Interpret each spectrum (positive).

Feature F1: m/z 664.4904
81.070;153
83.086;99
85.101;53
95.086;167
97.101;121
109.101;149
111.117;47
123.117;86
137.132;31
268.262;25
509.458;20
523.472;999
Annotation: PE 30:0, C35H70NO8P, [M+H]+; phosphatidylethanolamine by its class-specific fragments. Retention time: 5.1 min.
Peak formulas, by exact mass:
81.070: C6H9+
83.086: C6H11+
85.101: C6H13+
95.086: C7H11+
97.101: C7H13+
109.101: C8H13+
111.117: C8H15+
123.117: C9H15+
523.472: C33H63O4+ (loss of C2H8NO4P)

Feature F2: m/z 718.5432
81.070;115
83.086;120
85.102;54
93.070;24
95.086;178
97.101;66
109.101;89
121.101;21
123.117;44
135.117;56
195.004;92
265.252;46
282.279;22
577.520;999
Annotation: Composition C39H77NO8P+; not identified further. Likely class: Glycerophospholipids. Estimated probability 1.00. Retention time: 5.1 min.
Peak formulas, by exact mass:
81.070: C6H9+
83.086: C6H11+
85.102: C6H13+
95.086: C7H11+
97.101: C7H13+
109.101: C8H13+
123.117: C9H15+
135.117: C10H15+
265.252: C18H33O+
577.520: C37H69O4+ (loss of C2H8NO4P)

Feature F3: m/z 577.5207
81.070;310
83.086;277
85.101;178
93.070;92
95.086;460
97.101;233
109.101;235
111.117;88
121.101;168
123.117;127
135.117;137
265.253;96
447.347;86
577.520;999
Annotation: Composition C37H69O4+; not identified further. Likely class: Glycerolipids. Estimated probability 1.00. Retention time: 5.1 min.
Peak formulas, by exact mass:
81.070: C6H9+
83.086: C6H11+
85.101: C6H13+
93.070: C7H9+
95.086: C7H11+
97.101: C7H13+
109.101: C8H13+
111.117: C8H15+
121.101: C9H13+
123.117: C9H15+
135.117: C10H15+
265.253: C18H33O+
577.520: precursor

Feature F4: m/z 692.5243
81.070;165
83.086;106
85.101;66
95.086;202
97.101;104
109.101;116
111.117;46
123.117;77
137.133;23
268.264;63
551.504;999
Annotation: Lipid: PE 32:0 (C37H74NO8P, [M+H]+). Retention time: 5.1 min.
Peak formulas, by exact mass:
81.070: C6H9+
83.086: C6H11+
85.101: C6H13+
95.086: C7H11+
97.101: C7H13+
109.101: C8H13+
111.117: C8H15+
123.117: C9H15+
268.264: C17H34NO+
551.504: C35H67O4+ (loss of C2H8NO4P)

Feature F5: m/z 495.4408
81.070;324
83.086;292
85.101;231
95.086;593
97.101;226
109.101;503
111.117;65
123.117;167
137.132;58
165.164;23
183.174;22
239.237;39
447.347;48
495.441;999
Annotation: Tentative composition C31H59O4+. Estimated probability 0.80. Retention time: 5.1 min.
Peak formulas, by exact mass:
81.070: C6H9+
83.086: C6H11+
85.101: C6H13+
95.086: C7H11+
97.101: C7H13+
109.101: C8H13+
111.117: C8H15+
123.117: C9H15+
137.132: C10H17+
239.237: C16H31O+
495.441: precursor

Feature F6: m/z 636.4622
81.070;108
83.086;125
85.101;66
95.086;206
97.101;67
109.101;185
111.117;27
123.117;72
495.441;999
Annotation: phosphatidylethanolamine; PE 28:0; C33H66NO8P; [M+H]+. Retention time: 5.1 min.
Peak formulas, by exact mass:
81.070: C6H9+
83.086: C6H11+
85.101: C6H13+
95.086: C7H11+
97.101: C7H13+
109.101: C8H13+
123.117: C9H15+
495.441: C31H59O4+ (loss of C2H8NO4P)

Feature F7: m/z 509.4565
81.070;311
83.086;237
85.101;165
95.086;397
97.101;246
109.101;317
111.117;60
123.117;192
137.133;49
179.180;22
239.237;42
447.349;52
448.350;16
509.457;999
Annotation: Tentative composition C32H61O4+. May be an in-source fragment. Estimated probability 0.81. Retention time: 5.1 min.
Peak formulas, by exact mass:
81.070: C6H9+
83.086: C6H11+
85.101: C6H13+
95.086: C7H11+
97.101: C7H13+
109.101: C8H13+
111.117: C8H15+
123.117: C9H15+
137.133: C10H17+
179.180: C13H23+
239.237: C16H31O+
509.457: precursor

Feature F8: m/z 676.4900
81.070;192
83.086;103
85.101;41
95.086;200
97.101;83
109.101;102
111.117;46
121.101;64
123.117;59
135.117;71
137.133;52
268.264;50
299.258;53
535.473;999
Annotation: Fragments are those of a phosphatidylethanolamine. Mass fits PE 31:1, C36H70NO8P, as [M+H]+. Retention time: 5.1 min.
Peak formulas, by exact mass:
81.070: C6H9+
83.086: C6H11+
85.101: C6H13+
95.086: C7H11+
97.101: C7H13+
109.101: C8H13+
111.117: C8H15+
121.101: C9H13+
123.117: C9H15+
135.117: C10H15+
137.133: C10H17+
268.264: C17H34NO+
299.258: C18H35O3+
535.473: C34H63O4+ (loss of C2H8NO4P)

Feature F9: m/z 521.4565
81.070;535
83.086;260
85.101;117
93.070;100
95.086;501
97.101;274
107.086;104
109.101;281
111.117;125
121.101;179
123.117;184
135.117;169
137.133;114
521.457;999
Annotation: Composition C33H61O4+; not identified further. Likely class: Glycerolipids. Estimated probability 1.00. Retention time: 5.1 min.
Peak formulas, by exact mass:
81.070: C6H9+
83.086: C6H11+
85.101: C6H13+
93.070: C7H9+
95.086: C7H11+
97.101: C7H13+
107.086: C8H11+
109.101: C8H13+
111.117: C8H15+
121.101: C9H13+
123.117: C9H15+
135.117: C10H15+
137.133: C10H17+
521.457: precursor

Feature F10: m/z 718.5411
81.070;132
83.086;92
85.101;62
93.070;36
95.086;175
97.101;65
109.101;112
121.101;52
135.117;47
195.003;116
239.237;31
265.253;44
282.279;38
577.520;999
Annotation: Level 3: PE 34:1 | C39H76NO8P | [M+H]+. Sum composition; the individual chains are not resolved. Retention time: 5.1 min.
Peak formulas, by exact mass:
81.070: C6H9+
83.086: C6H11+
85.101: C6H13+
95.086: C7H11+
97.101: C7H13+
109.101: C8H13+
121.101: C9H13+
135.117: C10H15+
265.253: C18H33O+
577.520: C37H69O4+ (loss of C2H8NO4P)

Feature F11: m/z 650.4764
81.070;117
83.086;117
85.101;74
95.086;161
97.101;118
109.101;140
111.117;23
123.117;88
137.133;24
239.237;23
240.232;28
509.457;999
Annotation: [M+H]+ of PE 29:0, C34H68NO8P (rule-based lipid annotation). Retention time: 5.2 min.
Peak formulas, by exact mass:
81.070: C6H9+
83.086: C6H11+
85.101: C6H13+
95.086: C7H11+
97.101: C7H13+
109.101: C8H13+
123.117: C9H15+
509.457: C32H61O4+ (loss of C2H8NO4P)

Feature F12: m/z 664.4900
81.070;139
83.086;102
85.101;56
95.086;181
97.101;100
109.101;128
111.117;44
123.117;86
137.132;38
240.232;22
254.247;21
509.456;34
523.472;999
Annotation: Lipid: PE 30:0 (C35H70NO8P, [M+H]+). Retention time: 5.2 min.
Peak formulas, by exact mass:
81.070: C6H9+
83.086: C6H11+
85.101: C6H13+
95.086: C7H11+
97.101: C7H13+
109.101: C8H13+
111.117: C8H15+
123.117: C9H15+
523.472: C33H63O4+ (loss of C2H8NO4P)

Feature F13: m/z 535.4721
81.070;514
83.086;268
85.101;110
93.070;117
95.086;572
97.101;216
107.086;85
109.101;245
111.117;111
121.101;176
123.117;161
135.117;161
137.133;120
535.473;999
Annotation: Tentative composition C34H63O4+. Retention time: 5.2 min.
Peak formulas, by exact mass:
81.070: C6H9+
83.086: C6H11+
85.101: C6H13+
93.070: C7H9+
95.086: C7H11+
97.101: C7H13+
107.086: C8H11+
109.101: C8H13+
111.117: C8H15+
121.101: C9H13+
123.117: C9H15+
135.117: C10H15+
137.133: C10H17+
535.473: precursor

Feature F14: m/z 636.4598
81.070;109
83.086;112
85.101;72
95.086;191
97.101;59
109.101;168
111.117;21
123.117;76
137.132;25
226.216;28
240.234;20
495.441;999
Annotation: Fragments are those of a phosphatidylethanolamine. Mass fits PE 28:0, C33H66NO8P, as [M+H]+. Retention time: 5.2 min.
Peak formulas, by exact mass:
81.070: C6H9+
83.086: C6H11+
85.101: C6H13+
95.086: C7H11+
97.101: C7H13+
109.101: C8H13+
123.117: C9H15+
495.441: C31H59O4+ (loss of C2H8NO4P)

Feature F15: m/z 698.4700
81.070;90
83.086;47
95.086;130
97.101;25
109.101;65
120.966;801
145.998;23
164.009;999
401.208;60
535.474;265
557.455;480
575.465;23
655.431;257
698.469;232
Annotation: Ion C36H70NNaO8P+, likely [M+Na]+ of C36H70NO8P; structure open. Likely class: Glycerophospholipids. Estimated probability 0.97. Retention time: 5.2 min.
Peak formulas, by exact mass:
81.070: C6H9+
83.086: C6H11+
95.086: C7H11+
109.101: C8H13+
164.009: C2H8NNaO4P+
535.474: C34H63O4+ (loss of C2H7NNaO4P)
557.455: C34H62NaO4+ (loss of C2H8NO4P)
655.431: C34H65NaO8P+ (loss of C2H5N)
698.469: precursor

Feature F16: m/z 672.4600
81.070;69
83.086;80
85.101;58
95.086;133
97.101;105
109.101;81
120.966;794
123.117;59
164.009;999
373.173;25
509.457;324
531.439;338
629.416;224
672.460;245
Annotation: Lipid PE 29:0 (C34H68NO8P, [M+Na]+); chains and positions are not fixed. Estimated probability 0.99. Retention time: 5.2 min.
Peak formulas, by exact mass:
81.070: C6H9+
83.086: C6H11+
85.101: C6H13+
95.086: C7H11+
97.101: C7H13+
109.101: C8H13+
123.117: C9H15+
164.009: C2H8NNaO4P+
531.439: C32H60NaO4+ (loss of C2H8NO4P)
629.416: C32H63NaO8P+ (loss of C2H5N)
672.460: precursor

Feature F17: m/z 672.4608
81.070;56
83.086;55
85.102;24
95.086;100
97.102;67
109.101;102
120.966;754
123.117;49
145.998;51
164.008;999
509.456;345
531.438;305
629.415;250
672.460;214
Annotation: Lipid PE 29:0 (C34H68NO8P, [M+Na]+); chains and positions are not fixed. Estimated probability 0.99. Retention time: 5.2 min.
Peak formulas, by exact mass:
81.070: C6H9+
83.086: C6H11+
95.086: C7H11+
97.102: C7H13+
109.101: C8H13+
123.117: C9H15+
145.998: C2H6NNaO3P+
164.008: C2H8NNaO4P+
531.438: C32H60NaO4+ (loss of C2H8NO4P)
629.415: C32H63NaO8P+ (loss of C2H5N)
672.460: precursor

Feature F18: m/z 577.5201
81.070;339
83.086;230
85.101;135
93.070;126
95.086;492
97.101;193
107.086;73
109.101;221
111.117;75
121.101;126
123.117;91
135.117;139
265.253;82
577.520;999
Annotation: Composition C37H69O4+; not identified further. Likely class: Glycerolipids. Estimated probability 1.00. Retention time: 5.2 min.
Peak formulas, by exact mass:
81.070: C6H9+
83.086: C6H11+
85.101: C6H13+
93.070: C7H9+
95.086: C7H11+
97.101: C7H13+
107.086: C8H11+
109.101: C8H13+
111.117: C8H15+
121.101: C9H13+
123.117: C9H15+
135.117: C10H15+
265.253: C18H33O+
577.520: precursor

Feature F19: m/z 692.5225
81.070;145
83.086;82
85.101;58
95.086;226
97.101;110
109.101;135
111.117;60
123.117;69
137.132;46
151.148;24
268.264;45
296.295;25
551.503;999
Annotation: Fragments are those of a phosphatidylethanolamine. Mass fits PE 32:0, C37H74NO8P, as [M+H]+. Retention time: 5.2 min.
Peak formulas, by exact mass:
81.070: C6H9+
83.086: C6H11+
85.101: C6H13+
95.086: C7H11+
97.101: C7H13+
109.101: C8H13+
111.117: C8H15+
123.117: C9H15+
137.132: C10H17+
268.264: C17H34NO+
551.503: C35H67O4+ (loss of C2H8NO4P)

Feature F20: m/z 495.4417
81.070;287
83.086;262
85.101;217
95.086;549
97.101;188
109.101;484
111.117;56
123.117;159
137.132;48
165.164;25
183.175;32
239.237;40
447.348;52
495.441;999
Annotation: Tentative composition C31H59O4+. May be an in-source fragment. Estimated probability 0.80. Co-elutes with F14, which gives this ion as a fragment: possibly formed in the source. Retention time: 5.2 min.
Peak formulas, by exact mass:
81.070: C6H9+
83.086: C6H11+
85.101: C6H13+
95.086: C7H11+
97.101: C7H13+
109.101: C8H13+
111.117: C8H15+
123.117: C9H15+
137.132: C10H17+
165.164: C12H21+
183.175: C12H23O+
239.237: C16H31O+
495.441: precursor

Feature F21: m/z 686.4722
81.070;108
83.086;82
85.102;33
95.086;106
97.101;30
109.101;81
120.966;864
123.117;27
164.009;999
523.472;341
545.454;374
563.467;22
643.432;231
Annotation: Ion C35H70NNaO8P+, likely [M+Na]+ of C35H70NO8P; structure open. Likely class: Glycerophospholipids. Estimated probability 0.96. Retention time: 5.2 min.
Peak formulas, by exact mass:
81.070: C6H9+
83.086: C6H11+
95.086: C7H11+
109.101: C8H13+
164.009: C2H8NNaO4P+
545.454: C33H62NaO4+ (loss of C2H8NO4P)
643.432: C33H65NaO8P+ (loss of C2H5N)

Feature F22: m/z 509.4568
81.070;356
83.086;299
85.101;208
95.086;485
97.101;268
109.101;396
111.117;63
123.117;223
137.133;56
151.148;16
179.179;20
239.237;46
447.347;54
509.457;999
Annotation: Tentative composition C32H61O4+. May be an in-source fragment. Estimated probability 0.81. Retention time: 5.2 min.
Peak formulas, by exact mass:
81.070: C6H9+
83.086: C6H11+
85.101: C6H13+
95.086: C7H11+
97.101: C7H13+
109.101: C8H13+
111.117: C8H15+
123.117: C9H15+
137.133: C10H17+
179.179: C13H23+
239.237: C16H31O+
509.457: precursor

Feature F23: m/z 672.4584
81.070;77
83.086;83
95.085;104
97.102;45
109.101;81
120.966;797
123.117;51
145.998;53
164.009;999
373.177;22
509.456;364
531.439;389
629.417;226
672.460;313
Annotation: Lipid PE 29:0 (C34H68NO8P, [M+Na]+); chains and positions are not fixed. Estimated probability 0.99. Retention time: 5.2 min.
Peak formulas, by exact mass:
81.070: C6H9+
83.086: C6H11+
95.085: C7H11+
97.102: C7H13+
109.101: C8H13+
123.117: C9H15+
145.998: C2H6NNaO3P+
164.009: C2H8NNaO4P+
531.439: C32H60NaO4+ (loss of C2H8NO4P)
629.417: C32H63NaO8P+ (loss of C2H5N)
672.460: precursor

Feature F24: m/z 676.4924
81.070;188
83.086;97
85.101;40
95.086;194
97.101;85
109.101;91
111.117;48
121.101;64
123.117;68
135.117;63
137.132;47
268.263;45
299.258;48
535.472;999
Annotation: PE 31:1, C36H70NO8P, [M+H]+; phosphatidylethanolamine by its class-specific fragments. Retention time: 5.2 min.
Peak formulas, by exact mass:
81.070: C6H9+
83.086: C6H11+
95.086: C7H11+
97.101: C7H13+
109.101: C8H13+
111.117: C8H15+
121.101: C9H13+
123.117: C9H15+
135.117: C10H15+
137.132: C10H17+
268.263: C17H34NO+
299.258: C18H35O3+
535.472: C34H63O4+ (loss of C2H8NO4P)

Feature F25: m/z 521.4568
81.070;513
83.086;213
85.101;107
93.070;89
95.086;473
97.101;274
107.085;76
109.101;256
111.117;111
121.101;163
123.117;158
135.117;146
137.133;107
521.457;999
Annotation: Ion C33H61O4+, likely [M+H-H2O]+ of C33H62O5; structure open. Likely class: Glycerolipids. Estimated probability 0.97. Retention time: 5.2 min.
Peak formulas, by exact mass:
81.070: C6H9+
83.086: C6H11+
85.101: C6H13+
93.070: C7H9+
95.086: C7H11+
97.101: C7H13+
107.085: C8H11+
109.101: C8H13+
111.117: C8H15+
121.101: C9H13+
123.117: C9H15+
135.117: C10H15+
137.133: C10H17+
521.457: precursor

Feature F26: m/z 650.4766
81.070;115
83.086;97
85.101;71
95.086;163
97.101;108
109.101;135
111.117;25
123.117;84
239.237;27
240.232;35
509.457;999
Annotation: PE 29:0, C34H68NO8P, [M+H]+; phosphatidylethanolamine by its class-specific fragments. Retention time: 5.3 min.
Peak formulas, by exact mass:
81.070: C6H9+
83.086: C6H11+
85.101: C6H13+
95.086: C7H11+
97.101: C7H13+
109.101: C8H13+
123.117: C9H15+
509.457: C32H61O4+ (loss of C2H8NO4P)

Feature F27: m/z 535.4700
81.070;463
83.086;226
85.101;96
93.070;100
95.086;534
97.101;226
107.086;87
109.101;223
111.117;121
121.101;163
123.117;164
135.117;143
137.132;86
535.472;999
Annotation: Tentative composition C34H63O4+. Retention time: 5.3 min.
Peak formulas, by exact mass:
81.070: C6H9+
83.086: C6H11+
85.101: C6H13+
93.070: C7H9+
95.086: C7H11+
97.101: C7H13+
107.086: C8H11+
109.101: C8H13+
111.117: C8H15+
121.101: C9H13+
123.117: C9H15+
135.117: C10H15+
137.132: C10H17+
535.472: precursor

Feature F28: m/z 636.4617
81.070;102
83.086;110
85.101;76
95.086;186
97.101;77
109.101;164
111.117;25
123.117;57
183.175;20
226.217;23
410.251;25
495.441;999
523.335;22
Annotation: Level 3: PE 28:0 | C33H66NO8P | [M+H]+. Retention time: 5.3 min.
Peak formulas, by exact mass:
81.070: C6H9+
83.086: C6H11+
85.101: C6H13+
95.086: C7H11+
97.101: C7H13+
109.101: C8H13+
123.117: C9H15+
495.441: C31H59O4+ (loss of C2H8NO4P)

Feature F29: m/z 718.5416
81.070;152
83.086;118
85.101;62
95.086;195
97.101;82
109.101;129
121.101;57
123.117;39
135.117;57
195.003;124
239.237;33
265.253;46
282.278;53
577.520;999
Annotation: Lipid: PE 34:1 (C39H76NO8P, [M+H]+). Retention time: 5.3 min.
Peak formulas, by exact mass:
81.070: C6H9+
83.086: C6H11+
85.101: C6H13+
95.086: C7H11+
97.101: C7H13+
109.101: C8H13+
121.101: C9H13+
135.117: C10H15+
265.253: C18H33O+
282.278: C18H36NO+
577.520: C37H69O4+ (loss of C2H8NO4P)

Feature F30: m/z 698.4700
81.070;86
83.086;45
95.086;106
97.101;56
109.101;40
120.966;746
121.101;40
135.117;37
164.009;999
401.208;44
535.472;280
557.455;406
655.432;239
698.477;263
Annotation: Ion C36H70NNaO8P+, likely [M+Na]+ of C36H70NO8P; structure open. Likely class: Glycerophospholipids. Estimated probability 0.97. Retention time: 5.3 min.
Peak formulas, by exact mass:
81.070: C6H9+
83.086: C6H11+
95.086: C7H11+
97.101: C7H13+
109.101: C8H13+
121.101: C9H13+
164.009: C2H8NNaO4P+
557.455: C34H62NaO4+ (loss of C2H8NO4P)
655.432: C34H65NaO8P+ (loss of C2H5N)
698.477: precursor

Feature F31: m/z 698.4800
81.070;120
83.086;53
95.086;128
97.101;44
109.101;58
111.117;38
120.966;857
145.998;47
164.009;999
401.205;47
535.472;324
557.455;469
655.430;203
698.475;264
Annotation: Formula C33H64F3N9O ([M+K]+), rings plus double bonds: 5. No structure assigned. Retention time: 5.3 min.
Peak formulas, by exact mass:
81.070: C6H9+
83.086: C6H11+
95.086: C7H11+
97.101: C7H13+
109.101: C8H13+
120.966: C2HF3K+
401.205: C16H29F3KN6+
535.472: C30H64KN4O+ (loss of C3F3N5)
655.430: C30H57F3KN9O+•
698.475: precursor

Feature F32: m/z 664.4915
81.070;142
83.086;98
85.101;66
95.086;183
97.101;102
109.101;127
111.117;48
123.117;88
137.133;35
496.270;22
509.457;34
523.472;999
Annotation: [M+H]+ of PE 30:0, C35H70NO8P (rule-based lipid annotation). Sum composition; the individual chains are not resolved. Retention time: 5.3 min.
Peak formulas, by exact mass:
81.070: C6H9+
83.086: C6H11+
85.101: C6H13+
95.086: C7H11+
97.101: C7H13+
109.101: C8H13+
111.117: C8H15+
123.117: C9H15+
523.472: C33H63O4+ (loss of C2H8NO4P)

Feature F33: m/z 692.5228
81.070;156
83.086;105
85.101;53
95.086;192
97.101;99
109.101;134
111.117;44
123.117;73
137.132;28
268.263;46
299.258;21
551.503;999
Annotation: PE 32:0, C37H74NO8P, [M+H]+; phosphatidylethanolamine by its class-specific fragments. Retention time: 5.3 min.
Peak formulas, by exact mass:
81.070: C6H9+
83.086: C6H11+
85.101: C6H13+
95.086: C7H11+
97.101: C7H13+
109.101: C8H13+
111.117: C8H15+
123.117: C9H15+
268.263: C17H34NO+
551.503: C35H67O4+ (loss of C2H8NO4P)

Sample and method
Organism: Bacillus subtilis
Instrument: Q Exactive
Study design: Bacillus subtilis ALBA01 was compared before (pre-ST) and after (post-ST) coculture with the soil fungus Setophoma terrestris, along with a B. subtilis 3610 wild type and a surfactin (srfAA) knockout. Cells and cell-free supernatants were profiled by LC-MS/MS to find metabolite differences, notably lipopeptides.
Medium: LB
Title: Bacilus subtilis fungus interaction II
